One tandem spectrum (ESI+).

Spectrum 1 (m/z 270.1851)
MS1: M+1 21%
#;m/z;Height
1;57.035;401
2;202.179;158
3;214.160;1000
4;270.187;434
The ion is C18H24NO+. It comes off at 1.5 min. Collision energy 40.
Fragment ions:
270.187 C18H24NO+ precursor
214.160 C15H20N+ loss of C3H4O
57.035 C3H5O+

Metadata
Source: Homo sapiens; Rickettsia parkeri
Instrument: Thermo Q Exactive HF hybrid Orbitrap
Sample: strain: A549; treatment: Rickettsia parkeri infection; time: 4 days; material: A549 cells
Project: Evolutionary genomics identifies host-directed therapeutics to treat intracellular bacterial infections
